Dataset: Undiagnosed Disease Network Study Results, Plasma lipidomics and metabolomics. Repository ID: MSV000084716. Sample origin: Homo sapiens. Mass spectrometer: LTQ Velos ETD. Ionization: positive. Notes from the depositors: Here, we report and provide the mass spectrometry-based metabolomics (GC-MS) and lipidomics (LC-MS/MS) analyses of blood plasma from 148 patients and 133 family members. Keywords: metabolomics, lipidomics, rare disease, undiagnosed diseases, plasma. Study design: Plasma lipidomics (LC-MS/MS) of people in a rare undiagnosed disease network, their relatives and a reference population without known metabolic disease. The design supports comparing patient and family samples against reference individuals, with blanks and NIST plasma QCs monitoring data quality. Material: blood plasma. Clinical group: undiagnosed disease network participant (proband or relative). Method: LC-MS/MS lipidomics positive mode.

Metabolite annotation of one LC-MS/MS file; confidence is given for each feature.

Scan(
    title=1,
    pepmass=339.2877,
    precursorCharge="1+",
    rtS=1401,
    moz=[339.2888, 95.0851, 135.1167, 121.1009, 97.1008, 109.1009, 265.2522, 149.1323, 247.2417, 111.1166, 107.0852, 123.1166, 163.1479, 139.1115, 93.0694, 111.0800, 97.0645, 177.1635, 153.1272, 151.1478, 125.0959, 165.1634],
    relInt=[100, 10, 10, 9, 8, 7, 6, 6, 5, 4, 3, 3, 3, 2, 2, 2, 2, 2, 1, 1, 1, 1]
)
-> Ion formula C21H39O3+; adduct and structure open. Estimated probability 1.00.
Peak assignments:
  93.0694 C7H9+
  95.0851 C7H11+
  97.0645 C6H9O+
  97.1008 C7H13+
  107.0852 C8H11+
  109.1009 C8H13+
  111.0800 C7H11O+
  111.1166 C8H15+
  121.1009 C9H13+
  123.1166 C9H15+
  125.0959 C8H13O+
  135.1167 C10H15+
  139.1115 C9H15O+
  149.1323 C11H17+
  151.1478 C11H19+
  153.1272 C10H17O+
  163.1479 C12H19+
  165.1634 C12H21+
  177.1635 C13H21+
  247.2417 C18H31+ (C3H8O3 lost)
  265.2522 C18H33O+ (C3H6O2 lost)
  339.2888 C21H39O3+ (precursor)

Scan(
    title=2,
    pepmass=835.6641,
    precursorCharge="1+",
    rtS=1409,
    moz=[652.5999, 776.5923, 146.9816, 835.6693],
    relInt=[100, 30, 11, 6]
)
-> Lipid SM 42:2;O2 (C47H93N2O6P, [M+Na]+); chains and positions are not fixed. Estimated probability 0.95.
Peak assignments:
  146.9816 C2H5NaO4P+
  776.5923 C44H84NNaO6P+ (C3H9N lost)
  835.6693 C47H93N2NaO6P+ (precursor)

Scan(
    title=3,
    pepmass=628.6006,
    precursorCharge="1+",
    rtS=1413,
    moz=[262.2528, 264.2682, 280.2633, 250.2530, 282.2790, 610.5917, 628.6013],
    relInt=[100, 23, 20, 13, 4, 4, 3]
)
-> Ion formula C42H78NO2+; adduct and structure open. Estimated probability 1.00.
Peak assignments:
  250.2530 C17H32N+
  262.2528 C18H32N+
  264.2682 C18H34N+
  280.2633 C18H34NO+
  282.2790 C18H36NO+
  628.6013 C42H78NO2+ (precursor)

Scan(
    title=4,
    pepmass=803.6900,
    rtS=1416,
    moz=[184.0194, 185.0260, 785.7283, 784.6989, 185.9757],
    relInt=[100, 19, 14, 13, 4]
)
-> Not annotated.

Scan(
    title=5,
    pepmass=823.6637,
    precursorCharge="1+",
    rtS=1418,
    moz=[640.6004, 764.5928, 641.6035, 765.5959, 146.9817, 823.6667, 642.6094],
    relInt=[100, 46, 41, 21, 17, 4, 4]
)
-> C46H93N2NaO6P+; most likely C46H93N2O6P as [M+Na]+. No structure assigned. Estimated probability 0.98.
Peak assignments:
  146.9817 C2H5NaO4P+
  764.5928 C43H84NNaO6P+ (C3H9N lost)
  823.6667 C46H93N2NaO6P+ (precursor)
